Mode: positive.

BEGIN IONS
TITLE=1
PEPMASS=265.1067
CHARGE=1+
83.049 11 C5H7O+
135.044 6 C8H7O2+
139.039 46 C7H7O3+
140.042 2
143.085 2
159.080 2
160.088 1
171.080 2
177.091 4 C11H13O2+ (loss of C3H4O3)
187.075 1
188.083 4
191.106 2
203.106 100 C13H15O2+ (loss of CH2O3)
204.110 7
219.101 4
247.096 14 C14H15O4+ (loss of H2O)
248.099 1
265.107 6 C14H17O5+ (precursor)
END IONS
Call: The ion is C14H17O5+. Retention time: 255 s.

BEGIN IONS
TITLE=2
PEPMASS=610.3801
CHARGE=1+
58.065 21 C3H8N+
69.070 3
70.065 14 C4H8N+
86.096 2
100.039 3
114.055 2
128.107 13 C7H14NO+
156.102 12 C8H14NO2+
157.097 23 C7H13N2O2+
166.122 12 C10H16NO+
169.097 3
175.108 11 C7H15N2O3+
182.117 2
183.149 3
184.133 8 C10H18NO2+
186.112 6 C9H16NO3+
194.117 86 C11H16NO2+
195.121 7
212.128 18 C11H18NO3+
255.170 9 C13H23N2O3+
271.165 7 C13H23N2O4+
279.206 4 C16H27N2O2+
283.165 10 C14H23N2O4+
287.089 3
314.135 2
340.222 6 C17H30N3O4+
368.254 14 C19H34N3O4+
369.258 2
396.248 3
453.306 30 C23H41N4O5+
454.310 5
481.301 10 C24H41N4O6+
482.304 3
525.327 14 C26H45N4O7+ (loss of C4H7NO)
526.331 3
610.379 100 C30H52N5O8+ (precursor)
END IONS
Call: Ion C30H52N5O8+, likely [M+H]+ of C30H51N5O8; structure open. Retention time: 255 s.

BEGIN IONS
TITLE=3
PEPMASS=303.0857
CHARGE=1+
69.033 1
81.070 1
86.096 3
95.085 1
100.112 1
109.101 1
113.060 19 C6H9O2+
120.081 2
121.065 1
139.039 2
187.075 2
189.090 1
197.059 1
201.091 1
211.075 1
213.091 3 C14H13O2+ (loss of C2H2O4)
215.070 2 C13H11O3+ (loss of C3H4O3)
217.085 1
225.054 1
229.086 14 C14H13O3+ (loss of C2H2O3)
230.089 1
231.065 2 C13H11O4+ (loss of C3H4O2)
239.070 1
241.085 2 C15H13O3+ (loss of CH2O3)
243.065 27 C14H11O4+ (loss of C2H4O2)
244.068 2
257.080 9 C15H13O4+ (loss of CH2O2)
258.085 1
259.096 4 C15H15O4+ (loss of CO2)
261.075 4 C14H13O5+ (loss of C2H2O)
267.065 1
271.060 1
273.075 4 C15H13O5+ (loss of CH2O)
285.075 47 C16H13O5+ (loss of H2O)
286.079 5
303.086 100 C16H15O6+ (precursor)
END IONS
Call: Ion C16H15O6+, likely [M+H]+ of C16H14O6; structure open. Retention time: 254 s.

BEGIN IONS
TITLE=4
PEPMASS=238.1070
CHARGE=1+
55.054 7 C4H7+
60.045 4
83.049 5 C5H7O+
95.049 10 C6H7O+
101.060 11 C5H9O2+
105.070 4
107.049 4
119.049 4
121.065 3
125.023 4
125.059 6 C7H9O2+
133.065 5 C9H9O+
134.060 5 C8H8NO+
135.044 5 C8H7O2+
137.060 3
138.055 77 C7H8NO2+
139.039 4
139.058 3
139.075 3
142.050 4
150.091 10 C9H12NO+ (loss of C3H4O3)
152.070 4 C8H10NO2+ (loss of C4H6O2)
153.091 9 C9H13O2+ (loss of C3H3NO2)
160.075 3
161.059 8 C10H9O2+ (loss of C2H7NO2)
173.059 6 C11H9O2+ (loss of CH7NO2)
178.086 15 C10H12NO2+ (loss of C2H4O2)
179.070 7 C10H11O3+ (loss of C2H5NO)
180.101 3
181.085 6 C10H13O3+ (loss of C2H3NO)
183.031 3
196.096 4
197.081 3
198.112 100
205.086 4
238.107 69 C12H16NO4+ (precursor)
END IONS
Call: The ion is C12H16NO4+. Retention time: 250 s.

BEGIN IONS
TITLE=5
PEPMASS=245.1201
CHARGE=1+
55.054 3
67.054 3
69.070 6 C5H9+
70.065 16
79.054 5 C6H7+
81.070 5 C6H9+
86.096 4
91.054 5 C7H7+
93.070 8 C7H9+
95.085 5 C7H11+
97.011 12 C5H5S+
102.985 7 C3H3O2S+
105.070 6 C8H9+
107.085 6 C8H11+
111.026 11 C6H7S+
114.055 4
117.000 4 C4H5O2S+
119.085 4 C9H11+
121.101 4 C9H13+
125.042 4
125.096 3
129.000 18 C5H5O2S+
130.086 14
133.101 11 C10H13+
135.117 5 C10H15+
147.117 5 C11H15+ (loss of CH6O3S)
167.089 88 C10H15S+ (loss of C2H6O3)
168.092 5
177.127 3
181.104 8 C11H17S+ (loss of CH2O2 + H2O)
184.133 5
199.115 4 C11H19OS+ (loss of CH2O2)
209.099 5 C12H17OS+ (loss of 2 H2O)
227.110 100 C12H19O2S+ (loss of H2O)
228.113 7
245.121 46 C12H21O3S+ (precursor)
END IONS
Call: Precursor ion composition C12H21O3S+; no structure assigned. Retention time: 255 s.

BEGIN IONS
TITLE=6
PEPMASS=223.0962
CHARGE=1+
58.065 3
69.070 3
79.054 5 C6H7+
81.070 3
91.054 6 C7H7+
93.070 6 C7H9+
95.085 4
97.065 3
97.088 7
107.049 4
107.085 7 C8H11+
111.044 37 C6H7O2+
117.070 12 C9H9+
119.049 5 C8H7O+
119.085 8 C9H11+
121.065 6 C8H9O+
135.044 4 C8H7O2+ (loss of C4H8O2)
135.080 16 C9H11O+ (loss of C3H4O3)
145.065 17 C10H9O+ (loss of C2H6O3)
147.080 6 C10H11O+ (loss of C2H4O3)
149.096 4
153.091 5 C9H13O2+ (loss of C3H2O2)
162.091 4
163.075 12 C10H11O2+ (loss of C2H4O2)
165.091 3
173.059 5 C11H9O2+ (loss of CH6O2)
177.091 6 C11H13O2+ (loss of CH2O2)
178.122 6
179.106 5 C11H15O2+ (loss of CO2)
180.101 10
181.086 100 C10H13O3+ (loss of C2H2O)
182.090 6
183.101 6
191.070 7 C11H11O3+ (loss of CH4O)
205.085 10 C12H13O3+ (loss of H2O)
223.096 97 C12H15O4+ (precursor)
END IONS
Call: The ion is C12H15O4+. Retention time: 256 s.

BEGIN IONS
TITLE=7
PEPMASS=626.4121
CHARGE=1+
58.065 5 C3H8N+
69.070 4
70.065 9 C4H8N+
86.096 4 C5H12N+
100.112 56 C6H14N+
114.055 4 C5H8NO2+
128.107 3
140.107 3
156.102 3
157.086 3
166.122 8 C10H16NO+
169.097 6 C8H13N2O2+
175.107 3
183.149 3
184.133 7 C10H18NO2+
186.112 11 C9H16NO3+
194.117 77 C11H16NO2+
195.121 5
199.144 13 C10H19N2O2+
212.128 14 C11H18NO3+
217.154 11 C10H21N2O3+
255.170 16 C13H23N2O3+
279.206 5 C16H27N2O2+
283.165 19 C14H23N2O4+
313.212 4 C16H29N2O4+
322.212 3
368.254 32 C19H34N3O4+
369.258 4
382.269 6 C20H36N3O4+
396.248 8 C20H34N3O5+
410.264 3
495.353 56 C26H47N4O5+
496.357 9
523.348 100 C27H47N4O6+
524.351 17
626.413 7 C31H56N5O8+ (precursor)
END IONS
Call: Ion C31H56N5O8+, likely [M+H]+ of C31H55N5O8; structure open. Retention time: 257 s.

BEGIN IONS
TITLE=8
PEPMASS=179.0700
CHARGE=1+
55.018 3 C3H3O+
57.034 8 C3H5O+
67.054 2
69.033 2 C4H5O+
79.054 5 C6H7+
81.070 3 C6H9+ (loss of C4H2O3)
83.013 2
83.049 3 C5H7O+ (loss of C5H4O2)
85.028 3 C4H5O2+ (loss of C6H6O)
91.054 5 C7H7+ (loss of C3H4O3)
93.033 2
95.049 47 C6H7O+ (loss of C4H4O2)
96.052 2
99.007 2
105.070 26 C8H9+ (loss of C2H2O3)
107.049 5 C7H7O+ (loss of C3H4O2)
107.085 2
109.028 2 C6H5O2+ (loss of C4H6O)
109.065 3 C7H9O+ (loss of C3H2O2)
111.044 6 C6H7O2+ (loss of C4H4O)
115.054 3 C9H7+ (loss of CH2O2 + H2O)
117.070 2 C9H9+ (loss of CH2O3)
119.049 13 C8H7O+ (loss of C2H4O2)
120.044 2
121.028 2
123.044 3 C7H7O2+ (loss of C3H4O)
123.080 2
133.065 31 C9H9O+ (loss of CH2O2)
134.068 2
135.044 8 C8H7O2+ (loss of C2H4O)
137.059 10 C8H9O2+ (loss of C2H2O)
150.090 2
151.075 7 C9H11O2+ (loss of CO)
161.059 55 C10H9O2+ (loss of H2O)
162.063 4
179.070 100 C10H11O3+ (precursor)
END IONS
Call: Ion C10H11O3+, likely [M+H]+ of C10H10O3; structure open. Retention time: 251 s.

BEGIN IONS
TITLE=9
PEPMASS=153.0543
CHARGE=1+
53.039 3
55.018 4
57.034 2
67.054 5 C5H7+ (loss of C3H2O3)
69.033 2
69.070 2
71.049 2
79.054 88 C6H7+ (loss of C2H2O3)
80.057 3
81.033 2
81.070 6 C6H9+ (loss of C2O3)
83.049 9 C5H7O+ (loss of C3H2O2)
85.028 3
88.023 5
93.033 2
93.070 8
95.049 10 C6H7O+ (loss of C2H2O2)
97.028 5 C5H5O2+ (loss of C3H4O)
97.065 7 C6H9O+ (loss of C2O2)
107.049 100 C7H7O+ (loss of CH2O2)
107.085 11
108.052 5
109.028 4 C6H5O2+ (loss of C2H4O)
109.065 2
110.060 13
111.044 11 C6H7O2+ (loss of C2H2O)
111.080 6
112.039 3
121.028 12 C7H5O2+ (loss of CH4O)
125.023 7 C6H5O3+ (loss of C2H4)
125.060 9 C7H9O2+ (loss of CO)
125.096 4
135.044 28 C8H7O2+ (loss of H2O)
135.080 10
136.039 4
153.054 14 C8H9O3+ (precursor)
END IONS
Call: Ion C8H9O3+, likely [M+H]+ of C8H8O3; structure open. Retention time: 253 s.
Structure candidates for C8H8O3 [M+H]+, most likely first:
6,8a-dihydro-4aH-pyrano[3,2-b]pyran-2-one, O=C1C=CC2OCC=CC2O1, p=0.06
CC1OC1C=C1C=CC(=O)O1 (in silico), p=0.06
5-[(E)-4-hydroxybut-2-enylidene]furan-2-one, O=C1C=CC(=CC=CCO)O1, p=0.03
other, p=0.85

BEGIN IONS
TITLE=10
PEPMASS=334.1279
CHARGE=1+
55.054 4 C4H7+
69.033 10 C4H5O+
81.070 5 C6H9+
83.049 6 C5H7O+
97.028 18 C5H5O2+
99.044 4 C5H7O2+
101.060 17 C5H9O2+
120.044 8 C7H6NO+
123.080 5 C8H11O+
132.044 23 C8H6NO+
146.060 10 C9H8NO+
146.096 4
148.039 5 C8H6NO2+
150.055 50 C8H8NO2+
158.096 4 C11H12N+
160.039 4 C9H6NO2+
160.075 6 C10H10NO+
165.091 5 C10H13O2+
174.091 14 C11H12NO+
184.075 32 C12H10NO+
193.086 15 C11H13O3+
194.044 7 C9H8NO4+
202.086 67 C12H12NO2+
203.089 5
220.096 100 C12H14NO3+
221.099 7
249.112 18 C14H17O4+ (loss of C3H3NO2)
258.052 6
270.042 5
273.075 63 C15H13O5+ (loss of C2H7NO)
288.047 4
293.058 9
315.064 4
316.068 11
317.067 4
334.129 15 C17H20NO6+ (precursor)
END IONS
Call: Best formula C17H19NO6 as [M+H]+; not identified further. Retention time: 258 s.

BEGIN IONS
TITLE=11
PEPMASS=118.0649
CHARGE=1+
53.039 8 C4H5+ (loss of C4H3N)
60.045 2
65.039 4
72.081 3
77.038 2
91.054 100 C7H7+ (loss of HCN)
95.049 19
105.045 4
115.054 3
118.065 69 C8H8N+ (precursor)
END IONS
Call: The ion is C8H8N+. Retention time: 248 s.

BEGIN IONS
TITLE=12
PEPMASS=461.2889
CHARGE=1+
67.054 15 C5H7+
85.065 55 C5H9O+
95.049 15 C6H7O+
95.085 8 C7H11+
97.065 11 C6H9O+
109.065 11 C7H9O+
113.059 47 C6H9O2+
121.065 10 C8H9O+
123.080 24 C8H11O+
133.101 8 C10H13+
161.096 10 C11H13O+
171.116 13 C13H15+
227.143 7 C16H19O+
265.158 35
267.174 10 C19H23O+
283.169 28 C19H23O2+
293.190 10
295.205 49 C21H27O+
296.208 7
311.201 8 C21H27O2+
313.216 19 C21H29O2+
316.153 19
331.231 7
337.215 7
349.215 13 C24H29O2+
367.225 10 C24H31O3+ (loss of C3H10O3)
385.236 23 C24H33O4+ (loss of C3H8O2)
389.246 19 C27H33O2+ (loss of H8O4)
407.257 55 C27H35O3+ (loss of 3 H2O)
408.261 10
425.267 48 C27H37O4+ (loss of 2 H2O)
426.271 9
443.218 8
443.277 78 C27H39O5+ (loss of H2O)
444.281 13
461.290 100 C27H41O6+ (precursor)
END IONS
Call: The ion is C27H41O6+. Retention time: 257 s.

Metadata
Organism: Alternaria
Instrument: Q Exactive
Sample: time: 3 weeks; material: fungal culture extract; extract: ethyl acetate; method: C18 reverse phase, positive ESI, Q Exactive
Dataset: Chemical and Genetic Fungal Diversity
Tags: LCMS, ALTERNARIA
